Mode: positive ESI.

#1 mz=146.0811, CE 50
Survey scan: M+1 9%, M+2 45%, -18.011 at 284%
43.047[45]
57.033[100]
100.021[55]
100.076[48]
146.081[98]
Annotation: Ion formula C6H12NO3+; adduct and structure open. RT = 19.5 min.
Peak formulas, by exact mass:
57.033: C3H5O+ (C3H7NO2 lost)
100.076: C5H10NO+ (CH2O2 lost)
146.081: C6H12NO3+ (precursor)

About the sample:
Species: Escherichia coli
Mass spectrometer: Thermo Orbitrap Exploris 240
Dose: 4x MIC
Strain: clinical isolate
Material: culture supernatant
Time: 2 h
Study: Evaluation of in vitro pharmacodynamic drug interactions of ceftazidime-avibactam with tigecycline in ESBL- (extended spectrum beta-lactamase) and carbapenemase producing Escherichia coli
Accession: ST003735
